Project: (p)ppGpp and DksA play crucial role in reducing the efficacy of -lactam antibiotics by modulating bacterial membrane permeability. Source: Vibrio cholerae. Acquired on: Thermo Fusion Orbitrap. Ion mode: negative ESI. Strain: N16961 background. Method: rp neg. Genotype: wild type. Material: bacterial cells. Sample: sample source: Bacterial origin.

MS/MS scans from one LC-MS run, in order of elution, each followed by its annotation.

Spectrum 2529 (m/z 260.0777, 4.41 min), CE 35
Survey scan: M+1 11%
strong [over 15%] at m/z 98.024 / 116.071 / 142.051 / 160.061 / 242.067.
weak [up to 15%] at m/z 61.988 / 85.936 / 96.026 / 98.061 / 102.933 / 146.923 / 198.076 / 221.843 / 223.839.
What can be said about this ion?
Composition C10H14NO7-; not identified further. Class: Carboxylic acids and derivatives. (p = 1.00).
Fragment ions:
- 98.024 = C4H4NO2-
- 98.061 = C5H8NO-
- 116.071 = C5H10NO2-
- 142.051 = C6H8NO3-
- 160.061 = C6H10NO4-
- 198.076 = C9H12NO4- (loss of CH2O3)
- 242.067 = C10H12NO6- (loss of H2O)

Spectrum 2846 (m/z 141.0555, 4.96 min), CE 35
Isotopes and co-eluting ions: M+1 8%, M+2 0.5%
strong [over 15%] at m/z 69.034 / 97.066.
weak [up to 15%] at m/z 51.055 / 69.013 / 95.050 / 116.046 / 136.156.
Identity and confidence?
Composition C7H9O3-; not identified further. (p = 0.94).
Fragment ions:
- 69.034 = C4H5O- (loss of C3H4O2)
- 95.050 = C6H7O- (loss of CH2O2)
- 97.066 = C6H9O- (loss of CO2)

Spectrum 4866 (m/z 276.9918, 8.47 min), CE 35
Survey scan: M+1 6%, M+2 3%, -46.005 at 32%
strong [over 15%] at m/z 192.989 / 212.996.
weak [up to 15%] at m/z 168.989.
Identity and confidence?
Composition C6H4F6NaO4-; not identified further. Another ion of the same compound would help confirm this. (p = 0.95).
Fragment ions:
- 168.989 = C3H2F4NaO2-
- 192.989 = C5H2F4NaO2- (loss of CH2F2O2)
- 212.996 = C5H3F5NaO2- (loss of CHFO2)

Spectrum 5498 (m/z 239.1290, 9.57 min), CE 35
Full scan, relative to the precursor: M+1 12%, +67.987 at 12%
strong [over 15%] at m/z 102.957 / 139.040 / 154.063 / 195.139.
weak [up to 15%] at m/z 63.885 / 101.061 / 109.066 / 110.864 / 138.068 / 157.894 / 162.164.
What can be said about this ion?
Composition C13H19O4-; not identified further. (p = 0.96).
Fragment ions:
- 101.061 = C5H9O2-
- 109.066 = C7H9O-
- 138.068 = C8H10O2-•
- 139.040 = C7H7O3-
- 154.063 = C8H10O3-•
- 195.139 = C12H19O2- (loss of CO2)
Chance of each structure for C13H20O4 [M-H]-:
- CC(C)CC(=O)C1=C(O)C(CC(C)C)OC1=O, p=10%
- not listed, p=90%

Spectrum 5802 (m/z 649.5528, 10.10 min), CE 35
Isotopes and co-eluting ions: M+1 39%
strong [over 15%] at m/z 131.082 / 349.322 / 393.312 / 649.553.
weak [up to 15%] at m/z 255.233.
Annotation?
Composition C39H73N2O5-; not identified further. Class: Carboxylic acids and derivatives. (p = 1.00).
Fragment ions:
- 131.082 = C5H11N2O2-
- 255.233 = C16H31O2-
- 349.322 = C22H41N2O-
- 393.312 = C23H41N2O3-
- 649.553 = precursor

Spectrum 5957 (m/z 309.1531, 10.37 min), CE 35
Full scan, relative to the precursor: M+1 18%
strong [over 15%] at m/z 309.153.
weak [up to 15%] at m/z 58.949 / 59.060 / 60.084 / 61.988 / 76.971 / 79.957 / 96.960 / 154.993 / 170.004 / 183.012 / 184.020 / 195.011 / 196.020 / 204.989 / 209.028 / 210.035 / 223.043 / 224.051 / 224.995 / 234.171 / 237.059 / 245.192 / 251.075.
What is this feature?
Ion C17H25O3S-, likely [M-H]- of C17H26O3S; structure open. (p = 0.97).
Fragment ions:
- 76.971 = CHO2S-
- 170.004 = C7H6O3S-•
- 183.012 = C8H7O3S-
- 184.020 = C8H8O3S-•
- 195.011 = C9H7O3S-
- 196.020 = C9H8O3S-•
- 209.028 = C10H9O3S-
- 210.035 = C10H10O3S-•
- 223.043 = C11H11O3S- (loss of C6H14)
- 224.051 = C11H12O3S-•
- 237.059 = C12H13O3S- (loss of C5H12)
- 245.192 = C17H25O- (loss of O2S)
- 251.075 = C13H15O3S- (loss of C4H10)
- 309.153 = precursor
Chance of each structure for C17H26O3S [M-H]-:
- CCCCCCC1CCC(C)c2ccc(S(=O)(=O)O)cc21, p=40%
- CCCCCCC1CCC(C)c2cc(S(=O)(=O)O)ccc21 (in silico), p=4%
- not listed, p=56%

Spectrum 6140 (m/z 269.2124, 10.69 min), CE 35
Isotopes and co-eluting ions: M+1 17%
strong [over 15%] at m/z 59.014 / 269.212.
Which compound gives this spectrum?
Composition C16H29O3-; not identified further. (p = 0.95).
Fragment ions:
- 59.014 = C2H3O2-
- 269.212 = precursor

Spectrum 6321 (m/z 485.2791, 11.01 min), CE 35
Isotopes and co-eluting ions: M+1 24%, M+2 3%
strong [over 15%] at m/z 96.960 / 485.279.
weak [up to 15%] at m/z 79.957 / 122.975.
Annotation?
Ion C22H45O9S-, likely [M-H]- of C22H46O9S; structure open. Class: Organic sulfuric acids and derivatives. (p = 0.98).
Fragment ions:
- 96.960 = HO4S-
- 122.975 = C2H3O4S-
- 485.279 = precursor
Chance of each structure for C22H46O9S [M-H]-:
- C12-alkyl-5-ethoxy-sulfate, CCCCCCCCCCCCOCCOCCOCCOCCOCCOS(=O)(=O)O, p=51%
- not listed, p=49%

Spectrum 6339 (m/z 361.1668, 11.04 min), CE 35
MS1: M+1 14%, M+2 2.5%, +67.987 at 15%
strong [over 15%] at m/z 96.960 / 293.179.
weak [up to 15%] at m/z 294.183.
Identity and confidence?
Ion C15H30NaO6S-, likely [M-H+HCOONa]- of C14H30O4S; structure open. Class: Organic sulfuric acids and derivatives. Another ion of the same compound would help confirm this. (p = 0.92).
Fragment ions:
- 96.960 = HO4S-
- 293.179 = C14H29O4S- (loss of CHNaO2)

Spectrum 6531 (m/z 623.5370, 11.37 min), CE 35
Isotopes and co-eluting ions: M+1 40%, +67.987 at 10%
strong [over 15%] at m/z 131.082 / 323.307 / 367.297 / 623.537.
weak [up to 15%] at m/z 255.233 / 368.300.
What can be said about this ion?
Composition C37H71N2O5-; not identified further. Class: Carboxylic acids and derivatives. (p = 1.00).
Fragment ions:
- 131.082 = C5H11N2O2-
- 255.233 = C16H31O2-
- 323.307 = C20H39N2O-
- 367.297 = C21H39N2O3-
- 623.537 = precursor

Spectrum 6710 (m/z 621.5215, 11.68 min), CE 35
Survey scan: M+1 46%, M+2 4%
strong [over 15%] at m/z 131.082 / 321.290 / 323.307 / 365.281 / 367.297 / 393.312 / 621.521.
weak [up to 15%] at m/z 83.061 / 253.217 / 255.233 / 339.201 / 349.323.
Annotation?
Ion C37H69N2O5-, likely [M-H]- of C37H70N2O5; structure open. Class: Carboxylic acids and derivatives. (p = 0.99).
Fragment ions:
- 83.061 = C4H7N2-
- 131.082 = C5H11N2O2-
- 253.217 = C16H29O2-
- 255.233 = C16H31O2-
- 321.290 = C20H37N2O-
- 323.307 = C20H39N2O-
- 349.323 = C22H41N2O-
- 365.281 = C21H37N2O3-
- 367.297 = C21H39N2O3-
- 393.312 = C23H41N2O3-
- 621.521 = precursor
Chance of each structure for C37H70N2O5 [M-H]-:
- CCCCCCC=CCCCCCCCC(=O)OC(CCCCCCCC)CCCCCCC(=O)NC(CCCN)C(=O)O, p=44%
- CCCCCCC=CCCCCCCCC(=O)OC(CCCCCCCCCCCCC)CC(=O)NC(CCCN)C(=O)O (in silico), p=6%
- not listed, p=50%
